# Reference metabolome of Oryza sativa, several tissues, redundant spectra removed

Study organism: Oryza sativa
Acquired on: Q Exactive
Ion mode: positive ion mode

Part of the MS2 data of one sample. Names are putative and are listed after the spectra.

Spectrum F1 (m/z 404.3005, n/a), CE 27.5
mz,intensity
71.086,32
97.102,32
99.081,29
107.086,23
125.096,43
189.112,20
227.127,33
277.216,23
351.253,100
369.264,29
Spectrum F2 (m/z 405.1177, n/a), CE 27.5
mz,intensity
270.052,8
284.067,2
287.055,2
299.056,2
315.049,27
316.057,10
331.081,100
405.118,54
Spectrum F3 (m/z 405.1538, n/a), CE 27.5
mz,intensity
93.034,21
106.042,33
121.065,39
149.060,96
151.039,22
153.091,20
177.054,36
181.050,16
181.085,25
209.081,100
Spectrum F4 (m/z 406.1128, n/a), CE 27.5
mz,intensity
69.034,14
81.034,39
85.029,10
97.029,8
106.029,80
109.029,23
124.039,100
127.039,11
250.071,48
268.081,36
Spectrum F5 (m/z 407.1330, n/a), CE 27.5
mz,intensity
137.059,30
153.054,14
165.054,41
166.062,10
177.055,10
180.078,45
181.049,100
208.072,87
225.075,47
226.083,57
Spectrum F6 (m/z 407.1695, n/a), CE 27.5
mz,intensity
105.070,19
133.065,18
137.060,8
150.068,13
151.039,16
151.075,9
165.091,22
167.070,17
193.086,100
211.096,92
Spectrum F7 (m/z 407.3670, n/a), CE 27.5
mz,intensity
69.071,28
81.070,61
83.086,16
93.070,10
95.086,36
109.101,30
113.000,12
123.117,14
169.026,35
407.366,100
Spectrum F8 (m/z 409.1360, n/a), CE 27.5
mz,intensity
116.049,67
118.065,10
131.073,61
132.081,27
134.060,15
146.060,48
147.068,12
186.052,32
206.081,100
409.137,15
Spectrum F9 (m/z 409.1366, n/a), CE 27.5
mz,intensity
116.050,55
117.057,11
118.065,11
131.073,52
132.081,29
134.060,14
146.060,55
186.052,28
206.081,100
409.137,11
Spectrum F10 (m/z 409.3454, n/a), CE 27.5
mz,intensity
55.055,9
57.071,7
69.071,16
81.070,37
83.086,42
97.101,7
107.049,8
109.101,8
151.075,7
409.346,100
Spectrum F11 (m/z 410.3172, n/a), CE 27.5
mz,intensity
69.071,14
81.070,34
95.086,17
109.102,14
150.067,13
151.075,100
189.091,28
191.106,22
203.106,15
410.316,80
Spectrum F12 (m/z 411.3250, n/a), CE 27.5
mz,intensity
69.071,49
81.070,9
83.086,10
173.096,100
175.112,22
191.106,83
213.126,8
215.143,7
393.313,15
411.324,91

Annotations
F1 (404.3005): Likely formula C21H38O6 ([M+NH4]+, ion C21H42NO6+).
Annotated peaks: 369.264 C21H37O5+ (loss of H2O + NH3); 351.253 C21H35O4+ (loss of 2 H2O + NH3); 277.216 C18H29O2+ (loss of C3H13NO4); 189.112 C9H17O4+; 125.096 C8H13O+; 107.086 C8H11+; 99.081 C6H11O+; 97.102 C7H13+; 71.086 C5H11+
F2 (405.1177): Likely formula C20H20O9 ([M+H]+, ion C20H21O9+). Class: Flavonoids.
Annotated peaks: 405.118 precursor; 331.081 C17H15O7+ (loss of C3H6O2); 316.057 C16H12O7+•; 315.049 C16H11O7+ (loss of C4H10O2)
F3 (405.1538): Likely formula C21H24O8 ([M+H]+, ion C21H25O8+).
Chance of each structure for C21H24O8 [M+H]+: Mallotophenone, COc1c(C)c(O)c(C(C)=O)c(O)c1Cc1c(O)c(C(C)=O)c(O)c(C)c1OC, p=0.35; none of these, p=0.65
Annotated peaks: 209.081 C11H13O4+ (loss of C10H12O4); 181.085 C10H13O3+; 181.050 C9H9O4+; 177.054 C10H9O3+; 153.091 C9H13O2+; 151.039 C8H7O3+; 149.060 C9H9O2+; 121.065 C8H9O+; 106.042 C7H6O+•; 93.034 C6H5O+
F4 (406.1128): Ion formula C19H20NO9+; adduct and structure open. Confidence 0.99.
Annotated peaks: 268.081 C12H14NO6+ (loss of C7H6O3); 250.071 C12H12NO5+ (loss of C7H8O4); 127.039 C6H7O3+; 124.039 C6H6NO2+; 109.029 C6H5O2+; 106.029 C6H4NO+; 97.029 C5H5O2+; 85.029 C4H5O2+; 81.034 C5H5O+; 69.034 C4H5O+
F5 (407.1330): Likely formula C20H22O9 ([M+H]+, ion C20H23O9+). Confidence 0.94.
Chance of each structure for C20H22O9 [M+H]+: COc1cc(C(=O)C(CO)Oc2c(OC)cc(C=O)cc2OC)cc(OC)c1O (in silico), p=0.13; none of these, p=0.87
Annotated peaks: 226.083 C11H14O5+•; 225.075 C11H13O5+ (loss of C9H10O4); 208.072 C11H12O4+•; 181.049 C9H9O4+; 180.078 C10H12O3+•; 177.055 C10H9O3+; 165.054 C9H9O3+; 153.054 C8H9O3+; 137.059 C8H9O2+
F6 (407.1695): Likely formula C21H26O8 ([M+H]+, ion C21H27O8+). Confidence 0.96.
Annotated peaks: 211.096 C11H15O4+ (loss of C10H12O4); 193.086 C11H13O3+; 167.070 C9H11O3+; 165.091 C10H13O2+; 151.075 C9H11O2+; 151.039 C8H7O3+; 150.068 C9H10O2+•; 137.060 C8H9O2+; 133.065 C9H9O+; 105.070 C8H9+
F7 (407.3670): Ion formula C30H47+; adduct and structure open. Confidence 0.95.
Chance of each structure for C30H50O2 [M+H-2H2O]+: gamma-Ergostenol acetate, CC(=O)OC1CCC2(C)C(CC=C3C2CCC2(C)C3CCC2C(C)CCC(C)C(C)C)C1, p=0.12; none of these, p=0.88
Annotated peaks: 407.366 precursor; 123.117 C9H15+; 109.101 C8H13+; 95.086 C7H11+; 93.070 C7H9+; 83.086 C6H11+; 81.070 C6H9+; 69.071 C5H9+
F8 (409.1360): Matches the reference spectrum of Trifloxystrobin. Formula C20H19F3N2O4, ion [M+H]+, structure c1cccc(CON=C(C)c2cccc(C(F)(F)F)c2)c1C(=NOC)C(=O)OC.
Annotated peaks: 409.137 precursor; 206.081 C11H12NO3+ from *Cc1ccccc1C(=NOC)C(=O)OC; 186.052 C9H7F3N+ from *N=C(C)c1cccc(C(F)(F)F)c1; 147.068 C9H9NO+•; 146.060 C9H8NO+; 132.081 C9H10N+; 131.073 C9H9N+•; 118.065 C8H8N+; 116.049 C8H6N+
F9 (409.1366): Trifloxystrobin, C20H19F3N2O4, [M+H]+, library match (level 2). SMILES CON=C(C(=O)OC)c1ccccc1CON=C(C)c1cccc(C(F)(F)F)c1.
Annotated peaks: 409.137 precursor; 206.081 C11H12NO3+ from *Cc1ccccc1C(=NOC)C(=O)OC; 186.052 C9H7F3N+ from *N=C(C)c1cccc(C(F)(F)F)c1; 146.060 C9H8NO+; 132.081 C9H10N+; 131.073 C9H9N+•; 118.065 C8H8N+; 117.057 C8H7N+•; 116.050 C8H6N+
F10 (409.3454): Ion formula C29H45O+; adduct and structure open.
Chance of each structure: CCC(C=CC(C)C1CCC2C3CC(=O)C4=CC=CCC4(C)C3CCC12C)C(C)C as [M+H]+, p=0.09; CCC(C=CC(C)C1CCC2C3C(=O)C=C4C=CCCC4(C)C3CCC12C)C(C)C as [M+H]+, p=0.06; CCC(C=CC(C)C1CCC2C3C=CC4(OO)CC(O)CCC4(C)C3CCC12C)C(C)C as [M+H-2H2O]+, p=0.04; none of these, p=0.81
Annotated peaks: 409.346 precursor; 109.101 C8H13+; 107.049 C7H7O+; 97.101 C7H13+; 83.086 C6H11+; 81.070 C6H9+; 69.071 C5H9+; 57.071 C4H9+; 55.055 C4H7+
F11 (410.3172): Level 3: related to the [M]+ ion of delta-Tocotrienol, CC(C)=CCCC(C)=CCCC(C)=CCCC1(C)CCc2cc(O)cc(C)c2O1, with +CH2 (+14.0157 Da). That gives C28H42O2+. Most simply one more CH2 (methylated form or homolog), position undetermined. The scaffold is a hypothesis.
Annotated peaks: 410.316 precursor; 203.106 C13H15O2+; 191.106 C12H15O2+; 189.091 C12H13O2+; 151.075 C9H11O2+; 109.102 C8H13+; 95.086 C7H11+; 81.070 C6H9+; 69.071 C5H9+
F12 (411.3250): Ion formula C28H43O2+; adduct and structure open.
Chance of each structure: Ergosterol peroxide, CC(C)C(C)C=CC(C)C1CCC2C1(C)CCC1C23C=CC2(CC(O)CCC12C)OO3 as [M+H-H2O]+, p=0.26; C=C(CCC(C)C1CCC2C3=C(CCC21C)C1(C)CCC(O)CC1=CC3=O)C(C)C as [M+H]+ (in silico), p=0.12; none of these, p=0.62
Annotated peaks: 411.324 precursor; 215.143 C15H19O+ (loss of C13H24O); 191.106 C12H15O2+; 175.112 C12H15O+; 173.096 C12H13O+; 83.086 C6H11+; 81.070 C6H9+; 69.071 C5H9+
